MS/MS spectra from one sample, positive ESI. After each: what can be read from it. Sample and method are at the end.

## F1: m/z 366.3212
m/z 57.0710 intensidad 16 <C4H9+> | m/z 71.0866 intensidad 22 <C5H11+> | m/z 85.1020 intensidad 20 <C6H13+> | m/z 89.0606 intensidad 100 | m/z 107.0710 intensidad 8 <C4H11O3+> | m/z 133.0865 intensidad 42 | m/z 151.0968 intensidad 5 <C6H15O4+> | m/z 177.1127 intensidad 6 | m/z 195.1232 intensidad 22 <C8H19O5+ (loss of C11H25N)> | m/z 349.2951 intensidad 5 <C19H41O5+ (loss of NH3)>
Annotation?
Likely formula C19H40O5 ([M+NH4]+, ion C19H44NO5+). Class: Organooxygen compounds. Estimated probability 0.99. Eluted at 15.4 min.
Chance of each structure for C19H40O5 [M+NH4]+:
  50% 2-[2-[2-(2-undecoxyethoxy)ethoxy]ethoxy]ethanol, CCCCCCCCCCCOCCOCCOCCOCCO
  4% 2-[2-[2-[2-(9-methyldecoxy)ethoxy]ethoxy]ethoxy]ethanol, CC(C)CCCCCCCCOCCOCCOCCOCCO
  46% not listed

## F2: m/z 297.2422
m/z 69.0709 intensidad 57 <C5H9+> | m/z 81.0708 intensidad 79 <C6H9+> | m/z 83.0864 intensidad 69 <C6H11+> | m/z 95.0863 intensidad 90 <C7H11+> | m/z 107.0862 intensidad 56 <C8H11+ (loss of C10H22O3)> | m/z 109.1018 intensidad 57 <C8H13+ (loss of C10H20O3)> | m/z 121.1017 intensidad 100 <C9H13+ (loss of C9H20O3)> | m/z 135.1173 intensidad 78 <C10H15+ (loss of C8H18O3)> | m/z 167.1433 intensidad 49 <C11H19O+ (loss of C7H14O2)> | m/z 233.2268 intensidad 67 <C17H29+ (loss of CH2O2 + H2O)>
What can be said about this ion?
Ion formula C18H33O3+; adduct and structure open. Estimated probability 1.00. Eluted at 15.4 min.

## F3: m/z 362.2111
m/z 105.0706 intensidad 5 <C8H9+> | m/z 119.0860 intensidad 100 <C9H11+> | m/z 120.0894 intensidad 11 | m/z 131.0861 intensidad 5 <C10H11+> | m/z 173.0963 intensidad 5 <C12H13O+ (loss of C12H15NO)> | m/z 199.1123 intensidad 10 <C14H15O+ (loss of C10H13NO)> | m/z 227.1068 intensidad 13 <C15H15O2+ (loss of C9H13N)> | m/z 267.1381 intensidad 98 <C18H19O2+ (loss of C6H9N)> | m/z 268.1415 intensidad 22 | m/z 345.1843 intensidad 9
Annotation?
Likely formula C24H24O2 ([M+NH4]+, ion C24H28NO2+). Estimated probability 0.96. Eluted at 15.5 min.

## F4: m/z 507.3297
m/z 89.0605 intensidad 8 | m/z 105.0705 intensidad 13 <C8H9+> | m/z 130.1594 intensidad 5 | m/z 300.1384 intensidad 5 | m/z 301.1468 intensidad 6 | m/z 328.1330 intensidad 6 | m/z 353.2477 intensidad 8 <C24H33O2+ (loss of C3H15NaO5)> | m/z 367.3194 intensidad 14 <C21H44NaO3+ (loss of C6H4O4)> | m/z 371.2582 intensidad 16 | m/z 507.3290 intensidad 100 <C27H48NaO7+ precursor>
Which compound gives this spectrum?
Likely formula C27H48O7 ([M+Na]+, ion C27H48NaO7+). Class: Benzene and substituted derivatives. This ion alone may not settle the call. Estimated probability 0.91. Eluted at 15.5 min.

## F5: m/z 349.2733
m/z 71.0866 intensidad 100 <C5H11+> | m/z 89.0606 intensidad 32 | m/z 93.0707 intensidad 25 <C7H9+> | m/z 95.0863 intensidad 25 <C7H11+> | m/z 99.0812 intensidad 95 <C6H11O+> | m/z 151.1119 intensidad 32 <C10H15O+ (loss of C12H22O2)> | m/z 161.1325 intensidad 32 <C12H17+ (loss of C10H20O3)> | m/z 179.1433 intensidad 68 <C12H19O+ (loss of C10H18O2)> | m/z 277.2161 intensidad 52 <C18H29O2+ (loss of C4H8O)> | m/z 349.2721 intensidad 28 <C22H37O3+ precursor>
Best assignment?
Ion formula C22H37O3+; adduct and structure open. Estimated probability 1.00. Eluted at 15.5 min.

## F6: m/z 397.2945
m/z 57.0710 intensidad 26 <C4H9+> | m/z 71.0866 intensidad 76 <C5H11+> | m/z 85.1021 intensidad 41 <C6H13+> | m/z 89.0606 intensidad 95 | m/z 121.0653 intensidad 100 <C8H9O+> | m/z 133.0864 intensidad 34 | m/z 165.0913 intensidad 56 <C10H13O2+> | m/z 247.2059 intensidad 11 <C17H27O+ (loss of C6H14O4)> | m/z 271.1542 intensidad 15 <C14H23O5+ (loss of C9H18)> | m/z 336.1598 intensidad 12
What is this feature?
Likely formula C23H40O5 ([M+H]+, ion C23H41O5+). Estimated probability 0.96. Eluted at 15.6 min.
Chance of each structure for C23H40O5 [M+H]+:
  47% nonoxynol 4, CCCCCCCCCc1ccc(OCCOCCOCCOCCO)cc1
  5% CCCCCCC(C)(C)c1ccc(OCCOCCOCCOCCO)cc1
  48% not listed

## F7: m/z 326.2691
m/z 57.0710 intensidad 37 <C4H9+> | m/z 71.0866 intensidad 100 <C5H11+> | m/z 85.1020 intensidad 60 <C6H13+> | m/z 89.0606 intensidad 97 | m/z 95.0499 intensidad 17 <C6H7O+> | m/z 98.9850 intensidad 36 | m/z 121.0653 intensidad 73 <C8H9O+> | m/z 133.0865 intensidad 16 | m/z 165.0912 intensidad 26 <C10H13O2+ (loss of C9H23NO)> | m/z 183.1020 intensidad 93 <C10H15O3+ (loss of C9H21N)>
Which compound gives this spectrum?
Likely formula C19H32O3 ([M+NH4]+, ion C19H36NO3+). Estimated probability 0.92. Eluted at 15.7 min.
Chance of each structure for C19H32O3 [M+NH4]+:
  13% 2-[2-[4-(2-methyloctan-2-yl)phenoxy]ethoxy]ethanol, CCCCCCC(C)(C)c1ccc(OCCOCCO)cc1
  5% 2-[2-[4-(3,6-dimethylheptan-3-yl)phenoxy]ethoxy]ethanol, CCC(C)(CCC(C)C)c1ccc(OCCOCCO)cc1
  4% 2-[2-(4-nonan-2-ylphenoxy)ethoxy]ethanol, CCCCCCCC(C)c1ccc(OCCOCCO)cc1
  78% not listed

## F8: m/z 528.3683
m/z 89.0605 intensidad 8 | m/z 105.0706 intensidad 100 <C8H9+> | m/z 335.2369 intensidad 23 <C24H31O+ (loss of C8H19NO4)> | m/z 353.2475 intensidad 25 <C24H33O2+ (loss of C8H17NO3)> | m/z 457.3098 intensidad 13 | m/z 459.3256 intensidad 39 | m/z 467.3134 intensidad 9 | m/z 475.3207 intensidad 79 <C32H43O3+ (loss of 2 H2O + NH3)> | m/z 476.3240 intensidad 29 | m/z 477.3306 intensidad 9
Which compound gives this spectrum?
Likely formula C32H46O5 ([M+NH4]+, ion C32H50NO5+). Class: Steroids and steroid derivatives. Estimated probability 0.99. Eluted at 15.7 min.

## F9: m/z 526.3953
m/z 57.0710 intensidad 7 <C4H9+> | m/z 71.0866 intensidad 11 <C5H11+> | m/z 85.1020 intensidad 10 <C6H13+> | m/z 87.0449 intensidad 100 <C4H7O2+> | m/z 89.0606 intensidad 21 <C4H9O2+> | m/z 105.0706 intensidad 7 <C8H9+> | m/z 133.0863 intensidad 5 <C6H13O3+> | m/z 475.3210 intensidad 11 | m/z 483.3084 intensidad 16 | m/z 484.3117 intensidad 19
Annotation?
Likely formula C26H52O9 ([M+NH4]+, ion C26H56NO9+). Estimated probability 0.91. Eluted at 15.8 min.
Chance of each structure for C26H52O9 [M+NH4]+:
  50% CCCCCCCCCCOCCOCCOCCOCCOCCOCCOCCOC(C)=O
  50% not listed

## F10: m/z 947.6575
m/z 483.3074 intensidad 17 <C37H39+> | m/z 484.3125 intensidad 10 | m/z 485.3238 intensidad 100 | m/z 486.3273 intensidad 41 | m/z 487.3363 intensidad 14
Which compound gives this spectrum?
Ion formula C56H92NaO10+; adduct and structure open. Class: Steroids and steroid derivatives. Estimated probability 1.00. Eluted at 15.8 min.

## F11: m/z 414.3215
m/z 57.0710 intensidad 15 <C4H9+> | m/z 71.0866 intensidad 52 <C5H11+> | m/z 73.0294 intensidad 10 <C3H5O2+> | m/z 85.1020 intensidad 32 <C6H13+> | m/z 89.0606 intensidad 100 | m/z 121.0653 intensidad 78 <C8H9O+> | m/z 133.0864 intensidad 53 | m/z 165.0912 intensidad 70 <C10H13O2+> | m/z 209.1174 intensidad 19 <C12H17O3+> | m/z 271.1542 intensidad 52 <C14H23O5+ (loss of C9H21N)>
Best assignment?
Ion formula C23H44NO5+; adduct and structure open. Estimated probability 1.00. Eluted at 15.8 min.

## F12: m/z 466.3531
m/z 57.0710 intensidad 12 <C4H9+> | m/z 71.0866 intensidad 15 <C5H11+> | m/z 85.1019 intensidad 10 <C6H13+> | m/z 87.0450 intensidad 7 <C4H7O2+> | m/z 89.0605 intensidad 37 | m/z 90.0922 intensidad 13 | m/z 100.1129 intensidad 20 | m/z 339.2686 intensidad 9 <C24H35O+ (loss of C3H13NO4)> | m/z 357.2789 intensidad 100 <C24H37O2+ (loss of C3H11NO3)> | m/z 358.2825 intensidad 27
What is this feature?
Likely formula C27H44O5 ([M+NH4]+, ion C27H48NO5+). Class: Steroids and steroid derivatives. Estimated probability 0.91. Eluted at 15.8 min.

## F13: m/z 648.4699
m/z 71.0865 intensidad 25 <C5H11+> | m/z 73.0293 intensidad 18 <C3H5O2+> | m/z 85.1022 intensidad 22 <C6H13+> | m/z 87.0450 intensidad 26 <C4H7O2+> | m/z 89.0606 intensidad 100 | m/z 100.1129 intensidad 35 | m/z 133.0863 intensidad 54 | m/z 261.2212 intensidad 20 <C18H29O+> | m/z 305.2471 intensidad 21 | m/z 335.2378 intensidad 34 <C24H31O+>
What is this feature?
Ion formula C34H66NO10+; adduct and structure open. Class: Phenol ethers. Estimated probability 0.97. Eluted at 15.9 min.

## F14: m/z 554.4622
m/z 57.0710 intensidad 35 <C4H9+> | m/z 59.0503 intensidad 17 <C3H7O+> | m/z 71.0866 intensidad 51 <C5H11+> | m/z 73.0658 intensidad 14 <C4H9O+> | m/z 85.1020 intensidad 30 <C6H13+> | m/z 87.0449 intensidad 50 <C4H7O2+> | m/z 89.0606 intensidad 100 | m/z 100.1128 intensidad 23 | m/z 133.0865 intensidad 14 | m/z 376.2601 intensidad 12
What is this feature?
Ion formula C29H64NO8+; adduct and structure open. Class: Organooxygen compounds. Estimated probability 1.00. Eluted at 16.0 min.

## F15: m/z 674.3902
m/z 107.0497 intensidad 21 <C7H7O+> | m/z 149.0599 intensidad 35 <C9H9O2+> | m/z 163.1118 intensidad 17 <C11H15O+> | m/z 205.1227 intensidad 21 <C13H17O2+> | m/z 219.1746 intensidad 25 <C15H23O+> | m/z 323.1127 intensidad 100 <C16H19O7+> | m/z 324.1162 intensidad 17 | m/z 379.1755 intensidad 13 <C20H27O7+> | m/z 443.1701 intensidad 33 <C24H27O8+> | m/z 471.1647 intensidad 32
Which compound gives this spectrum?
Likely formula C37H52O10 ([M+NH4]+, ion C37H56NO10+). Class: Benzene and substituted derivatives. Estimated probability 0.94. Eluted at 16.0 min.

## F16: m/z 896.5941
m/z 71.0865 intensidad 11 <C5H11+> | m/z 85.1021 intensidad 6 <C6H13+> | m/z 87.0449 intensidad 100 <C4H7O2+> | m/z 88.0484 intensidad 3 | m/z 89.0607 intensidad 9 <C4H9O2+> | m/z 121.0651 intensidad 4 | m/z 133.0862 intensidad 4 <C6H13O3+> | m/z 147.0807 intensidad 4 | m/z 247.2060 intensidad 10 <C17H27O+> | m/z 291.2322 intensidad 7 <C19H31O2+>
What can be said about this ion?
Likely formula C45H82O16 ([M+NH4]+, ion C45H86NO16+). Estimated probability 0.91. Eluted at 16.0 min.
Chance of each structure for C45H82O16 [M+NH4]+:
  22% CCCCCCCCCc1ccc(OCCOCCOCCOCCOCCOCCOCCOCCOCCOCCOCCOCCOCCOCCOC(C)=O)cc1 (in silico)
  78% not listed

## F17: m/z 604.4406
m/z 59.0503 intensidad 62 <C3H7O+> | m/z 71.0865 intensidad 37 <C5H11+> | m/z 85.1020 intensidad 34 <C6H13+> | m/z 87.0449 intensidad 54 <C4H7O2+> | m/z 89.0606 intensidad 100 | m/z 100.1129 intensidad 83 | m/z 133.0863 intensidad 61 | m/z 305.2466 intensidad 28 | m/z 335.2370 intensidad 52 | m/z 498.3564 intensidad 46 <C28H50O7+•>
Best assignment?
Ion formula C32H62NO9+; adduct and structure open. Class: Phenol ethers. Estimated probability 0.96. Eluted at 16.0 min.

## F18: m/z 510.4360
m/z 57.0710 intensidad 75 <C4H9+> | m/z 71.0866 intensidad 97 <C5H11+> | m/z 85.1020 intensidad 80 <C6H13+> | m/z 89.0605 intensidad 100 | m/z 100.1127 intensidad 21 | m/z 105.0707 intensidad 21 <C8H9+> | m/z 133.0863 intensidad 40 | m/z 254.2478 intensidad 22 <C16H32NO+> | m/z 282.2785 intensidad 21 | m/z 369.3364 intensidad 62
Identity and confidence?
Ion formula C27H60NO7+; adduct and structure open. Class: Organooxygen compounds. Estimated probability 0.97. Eluted at 16.2 min.

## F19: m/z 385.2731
m/z 71.0866 intensidad 29 <C5H11+> | m/z 85.1020 intensidad 29 <C6H13+> | m/z 89.0606 intensidad 42 | m/z 107.0498 intensidad 38 <C7H7O+> | m/z 121.0654 intensidad 37 <C8H9O+> | m/z 165.0914 intensidad 35 <C10H13O2+> | m/z 227.1255 intensidad 23 | m/z 335.2375 intensidad 39 <C24H31O+ (loss of CH6O2)> | m/z 353.2473 intensidad 27 <C24H33O2+ (loss of CH4O)> | m/z 385.2736 intensidad 100 <C25H37O3+ precursor>
Identity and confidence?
Ion formula C25H37O3+; adduct and structure open. Estimated probability 0.96. Eluted at 16.2 min.

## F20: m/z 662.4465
m/z 59.0503 intensidad 32 <C3H7O+> | m/z 71.0866 intensidad 25 <C5H11+> | m/z 73.0294 intensidad 100 <C3H5O2+> | m/z 85.1021 intensidad 16 <C6H13+> | m/z 87.0449 intensidad 25 <C4H7O2+> | m/z 89.0605 intensidad 33 <C4H9O2+> | m/z 133.0865 intensidad 20 <C6H13O3+> | m/z 247.2056 intensidad 20 <C17H27O+> | m/z 337.0709 intensidad 19 | m/z 495.2657 intensidad 49
Best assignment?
Likely formula C34H60O11 ([M+NH4]+, ion C34H64NO11+). Class: Benzene and substituted derivatives. Estimated probability 0.98. Eluted at 16.3 min.
Chance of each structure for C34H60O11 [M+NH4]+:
  18% CCCCCCCCCc1ccc(OCCOCCOCCOCCOCCOCCOCCOCCOCCC(=O)O)cc1
  7% CCCCCCCCCc1ccc(OCCOCCOCCOCCOCCOCCOCCOCCOCC(=O)OC)cc1
  3% CCCCCCCCCc1ccc(OCCOCCOCCOCCOCCOCCOCCOCCOCCOC=O)cc1 (in silico)
  72% not listed

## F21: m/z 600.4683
m/z 57.0710 intensidad 21 <C4H9+> | m/z 71.0865 intensidad 29 <C5H11+> | m/z 73.0658 intensidad 10 <C4H9O+> | m/z 85.1020 intensidad 23 <C6H13+> | m/z 87.0449 intensidad 9 <C4H7O2+> | m/z 89.0605 intensidad 100 <C4H9O2+> | m/z 100.1129 intensidad 6 | m/z 105.0706 intensidad 7 <C8H9+> | m/z 133.0864 intensidad 40 <C6H13O3+> | m/z 177.1123 intensidad 9 <C8H17O4+>
What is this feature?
Ion formula C30H66NO10+; adduct and structure open. Class: Organooxygen compounds. Estimated probability 1.00. Eluted at 16.3 min.

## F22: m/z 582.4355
m/z 57.0710 intensidad 28 <C4H9+> | m/z 71.0865 intensidad 39 <C5H11+> | m/z 85.1020 intensidad 27 <C6H13+> | m/z 89.0606 intensidad 100 | m/z 90.0922 intensidad 62 | m/z 209.1175 intensidad 45 <C12H17O3+> | m/z 335.2372 intensidad 53 | m/z 353.2473 intensidad 61 | m/z 425.3047 intensidad 70 | m/z 443.3152 intensidad 44
What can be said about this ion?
Ion formula C33H60NO7+; adduct and structure open. Estimated probability 0.97. Eluted at 16.3 min.

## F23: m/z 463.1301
m/z 91.0582 intensidad 20 <C4H11S+> | m/z 167.0555 intensidad 17 | m/z 223.0638 intensidad 80 | m/z 224.0641 intensidad 15 | m/z 225.0427 intensidad 39 | m/z 285.0099 intensidad 17 | m/z 299.0620 intensidad 100 <C16H13NO3S+•> | m/z 300.0624 intensidad 26 | m/z 301.0596 intensidad 10 <C16H8F3N2O+ (loss of C7H14O2S)> | m/z 355.0700 intensidad 12 <C19H10F3N2O2+ (loss of C4H12OS)>
What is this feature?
Ion formula C23H22F3N2O3S+; adduct and structure open. Estimated probability 0.92. Eluted at 16.4 min.

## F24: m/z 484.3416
m/z 57.0710 intensidad 30 <C4H9+> | m/z 71.0865 intensidad 40 <C5H11+> | m/z 85.1020 intensidad 30 <C6H13+> | m/z 87.0449 intensidad 60 <C4H7O2+> | m/z 89.0606 intensidad 60 | m/z 100.1129 intensidad 30 | m/z 157.1013 intensidad 44 <C12H13+> | m/z 171.1166 intensidad 43 <C13H15+> | m/z 197.1330 intensidad 100 <C15H17+> | m/z 389.2840 intensidad 65 <C28H37O+ (loss of C2H9NO3)>
Annotation?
Ion formula C30H46NO4+; adduct and structure open. Estimated probability 0.98. Eluted at 16.4 min.

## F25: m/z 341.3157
m/z 81.0708 intensidad 6 <C6H9+> | m/z 85.0769 intensidad 29 <C4H9N2+> | m/z 86.0609 intensidad 100 <C4H8NO+> | m/z 87.0449 intensidad 8 <C4H7O2+> | m/z 87.0642 intensidad 5 | m/z 89.0607 intensidad 5 | m/z 103.0873 intensidad 76 <C4H11N2O+> | m/z 133.0863 intensidad 5 | m/z 281.2951 intensidad 11 | m/z 282.2775 intensidad 15
What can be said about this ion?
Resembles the [M+H]+ spectrum of GABA-C16:0 (CCCCCCCCCCCCCCCC(=O)NCCCC(=O)O, m/z 342.3003); the precursor differs by +HN -O. Ion C20H41N2O2+, neutral C20H40N2O2. The link is tentative. Eluted at 16.5 min.

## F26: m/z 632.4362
m/z 57.0710 intensidad 6 <C4H9+> | m/z 59.0502 intensidad 6 <C3H7O+> | m/z 71.0866 intensidad 13 <C5H11+> | m/z 87.0449 intensidad 100 <C4H7O2+> | m/z 89.0605 intensidad 13 <C4H9O2+> | m/z 100.1128 intensidad 26 | m/z 121.0654 intensidad 5 <C8H9O+> | m/z 133.0866 intensidad 7 <C6H13O3+> | m/z 247.2060 intensidad 8 <C17H27O+> | m/z 291.2317 intensidad 9 <C19H31O2+>
What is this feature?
Ion formula C33H62NO10+; adduct and structure open. Class: Phenol ethers. Estimated probability 0.95. Eluted at 16.5 min.

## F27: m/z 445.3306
m/z 87.0450 intensidad 20 <C4H7O2+> | m/z 89.0606 intensidad 48 | m/z 91.0584 intensidad 29 | m/z 133.0865 intensidad 23 | m/z 207.1017 intensidad 32 <C12H15O3+> | m/z 337.2529 intensidad 79 | m/z 338.2557 intensidad 21 | m/z 355.2634 intensidad 100 <C24H35O2+ (loss of C4H10O2)> | m/z 356.2671 intensidad 29 | m/z 359.0285 intensidad 25
What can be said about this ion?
Ion formula C28H45O4+; adduct and structure open. Class: Steroids and steroid derivatives. Estimated probability 0.94. Eluted at 16.5 min.

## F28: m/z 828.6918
m/z 71.0866 intensidad 13 <C5H11+> | m/z 73.0658 intensidad 17 <C4H9O+> | m/z 86.0609 intensidad 41 <C4H8NO+> | m/z 89.0606 intensidad 12 | m/z 95.0865 intensidad 9 <C7H11+> | m/z 184.0738 intensidad 10 <C9H12O4+•> | m/z 252.2688 intensidad 20 <C17H34N+> | m/z 264.2686 intensidad 100 <C18H34N+> | m/z 265.2720 intensidad 21 | m/z 282.2793 intensidad 10 <C18H36NO+>
Best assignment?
[M+H]+ of HexCer 42:1;O3, C48H93NO9. Estimated probability 0.90. Eluted at 16.6 min.

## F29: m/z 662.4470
m/z 59.0502 intensidad 31 <C3H7O+> | m/z 71.0866 intensidad 24 <C5H11+> | m/z 73.0294 intensidad 100 <C3H5O2+> | m/z 87.0449 intensidad 28 <C4H7O2+> | m/z 89.0606 intensidad 34 <C4H9O2+> | m/z 133.0864 intensidad 18 <C6H13O3+> | m/z 291.2319 intensidad 19 <C19H31O2+> | m/z 439.2039 intensidad 18 | m/z 495.2661 intensidad 66 | m/z 551.3289 intensidad 21
What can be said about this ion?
Likely formula C34H60O11 ([M+NH4]+, ion C34H64NO11+). Class: Benzene and substituted derivatives. Estimated probability 0.98. Eluted at 16.6 min.
Chance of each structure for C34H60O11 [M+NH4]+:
  18% CCCCCCCCCc1ccc(OCCOCCOCCOCCOCCOCCOCCOCCOCCC(=O)O)cc1
  7% CCCCCCCCCc1ccc(OCCOCCOCCOCCOCCOCCOCCOCCOCC(=O)OC)cc1
  3% CCCCCCCCCc1ccc(OCCOCCOCCOCCOCCOCCOCCOCCOCCOC=O)cc1 (in silico)
  72% not listed

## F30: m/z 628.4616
m/z 57.0710 intensidad 26 <C4H9+> | m/z 59.0502 intensidad 12 <C3H7O+> | m/z 71.0865 intensidad 33 <C5H11+> | m/z 81.0707 intensidad 10 <C6H9+> | m/z 85.1020 intensidad 28 <C6H13+> | m/z 87.0449 intensidad 100 <C4H7O2+> | m/z 89.0606 intensidad 44 <C4H9O2+> | m/z 95.0864 intensidad 10 <C7H11+> | m/z 97.1020 intensidad 9 <C7H13+> | m/z 133.0865 intensidad 12 <C6H13O3+>
Which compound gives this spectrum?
Likely formula C31H62O11 ([M+NH4]+, ion C31H66NO11+). Estimated probability 0.95. Eluted at 16.7 min.

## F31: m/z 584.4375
m/z 57.0710 intensidad 12 <C4H9+> | m/z 59.0502 intensidad 8 <C3H7O+> | m/z 71.0865 intensidad 17 <C5H11+> | m/z 73.0657 intensidad 5 <C4H9O+> | m/z 85.1020 intensidad 12 <C6H13+> | m/z 87.0449 intensidad 100 <C4H7O2+> | m/z 88.0482 intensidad 4 | m/z 89.0606 intensidad 32 <C4H9O2+> | m/z 117.0914 intensidad 5 <C6H13O2+> | m/z 133.0864 intensidad 8 <C6H13O3+>
Identity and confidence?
Likely formula C29H58O10 ([M+NH4]+, ion C29H62NO10+). Estimated probability 0.97. Eluted at 16.8 min.
Chance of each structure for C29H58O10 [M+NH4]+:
  9% CCCCCCCCCCCOCCOCCOCCOCCOCCOCCOCCOCCC(=O)OC (in silico)
  6% CCCCCCCCCCCOCCOCCOCCOCCOCCOCCOCCOCCOC(C)=O (in silico)
  85% not listed

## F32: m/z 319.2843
m/z 57.0710 intensidad 24 <C4H9+> | m/z 71.0866 intensidad 28 <C5H11+> | m/z 85.1020 intensidad 19 <C6H13+> | m/z 89.0606 intensidad 100 | m/z 90.0641 intensidad 4 | m/z 97.0656 intensidad 3 | m/z 107.0709 intensidad 6 <C4H11O3+> | m/z 133.0864 intensidad 11 | m/z 151.0968 intensidad 12 <C6H15O4+ (loss of C12H24)> | m/z 275.1499 intensidad 3
Annotation?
Neutral formula C18H38O4 ([M+H]+); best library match Triethylene Glycol Monododecyl Ether, SMILES C(CCCC)CCCCCCCOCCOCCOCCO. The spectrum does not place double bonds or branches. Eluted at 16.8 min.

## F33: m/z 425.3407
m/z 57.0710 intensidad 23 <C4H9+> | m/z 71.0866 intensidad 35 <C5H11+> | m/z 85.1020 intensidad 22 <C6H13+> | m/z 89.0606 intensidad 100 | m/z 101.0605 intensidad 11 <C5H9O2+> | m/z 133.0864 intensidad 45 | m/z 159.1172 intensidad 9 <C12H15+> | m/z 213.1640 intensidad 12 <C16H21+> | m/z 337.2526 intensidad 11 <C24H33O+ (loss of C5H12O)> | m/z 425.3427 intensidad 31 <C29H45O2+ precursor>
Annotation?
Ion formula C29H45O2+; adduct and structure open. This ion alone may not settle the call. Estimated probability 0.95. Eluted at 16.8 min.

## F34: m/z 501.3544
m/z 71.0866 intensidad 7 <C5H11+> | m/z 85.1020 intensidad 4 | m/z 87.0449 intensidad 100 <C4H7O2+> | m/z 88.0481 intensidad 5 | m/z 89.0606 intensidad 9 | m/z 133.0865 intensidad 4 | m/z 409.2732 intensidad 4 | m/z 499.3340 intensidad 5 | m/z 499.4016 intensidad 5 | m/z 501.3546 intensidad 85 <C29H50NaO5+ precursor>
Which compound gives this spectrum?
Likely formula C29H50O5 ([M+Na]+, ion C29H50NaO5+). Class: Steroids and steroid derivatives. This ion alone may not settle the call. Estimated probability 0.90. Eluted at 16.8 min.

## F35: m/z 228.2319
m/z 60.0455 intensidad 26 <C2H6NO+ (loss of C12H24)> | m/z 71.0865 intensidad 4 <C5H11+ (loss of C9H19NO)> | m/z 86.0612 intensidad 3 <C4H8NO+ (loss of C10H22)> | m/z 86.0972 intensidad 7 <C5H12N+ (loss of C9H18O)> | m/z 95.0863 intensidad 5 <C7H11+ (loss of C7H19NO)> | m/z 109.1018 intensidad 4 <C8H13+ (loss of C6H17NO)> | m/z 119.9757 intensidad 9 | m/z 145.9546 intensidad 4 | m/z 163.9651 intensidad 11 | m/z 228.2323 intensidad 100 <C14H30NO+ precursor>
What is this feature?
Likely formula C14H29NO ([M+H]+, ion C14H30NO+). Estimated probability 0.96. Eluted at 16.8 min.
Chance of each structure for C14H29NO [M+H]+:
  35% N-dodecylacetamide, CCCCCCCCCCCCNC(C)=O
  65% not listed

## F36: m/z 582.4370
m/z 57.0710 intensidad 31 <C4H9+> | m/z 71.0866 intensidad 47 <C5H11+> | m/z 85.1020 intensidad 32 <C6H13+> | m/z 87.0449 intensidad 28 <C4H7O2+> | m/z 89.0606 intensidad 100 | m/z 105.0706 intensidad 24 <C8H9+> | m/z 335.2372 intensidad 52 | m/z 353.2475 intensidad 62 | m/z 425.3048 intensidad 72 | m/z 443.3161 intensidad 47
Best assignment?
Likely formula C33H56O7 ([M+NH4]+, ion C33H60NO7+). Estimated probability 0.97. Eluted at 16.9 min.

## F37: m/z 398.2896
m/z 57.0710 intensidad 44 <C4H9+> | m/z 71.0866 intensidad 93 <C5H11+> | m/z 73.0294 intensidad 100 <C3H5O2+> | m/z 85.1020 intensidad 50 <C6H13+> | m/z 87.0449 intensidad 36 <C4H7O2+> | m/z 89.0605 intensidad 34 | m/z 95.0864 intensidad 18 <C7H11+> | m/z 121.0653 intensidad 25 <C8H9O+> | m/z 133.0863 intensidad 35 | m/z 165.0912 intensidad 22 <C10H13O2+>
Identity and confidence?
Likely formula C22H36O5 ([M+NH4]+, ion C22H40NO5+). Estimated probability 0.93. Eluted at 16.9 min.

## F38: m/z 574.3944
m/z 71.0866 intensidad 29 <C5H11+> | m/z 73.0294 intensidad 100 <C3H5O2+> | m/z 85.1018 intensidad 20 <C6H13+> | m/z 89.0606 intensidad 54 <C4H9O2+> | m/z 100.1129 intensidad 33 | m/z 119.0860 intensidad 51 <C9H11+> | m/z 133.0864 intensidad 38 <C6H13O3+> | m/z 165.0910 intensidad 19 <C10H13O2+> | m/z 247.2062 intensidad 20 <C17H27O+> | m/z 291.2317 intensidad 22 <C19H31O2+>
Which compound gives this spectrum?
Ion formula C30H56NO9+; adduct and structure open. Estimated probability 0.91. Eluted at 17.0 min.

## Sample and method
Sample origin: Fusarium fujikuroi
Acquired on: Q Exactive
Treatment: conditioned medium of R. solanacearum ΔrmyA mutant (no ralsolamycin)
Medium: low-nitrogen ICI medium (6 mM NH4NO3)
Material: culture extract
Title: Fusarium
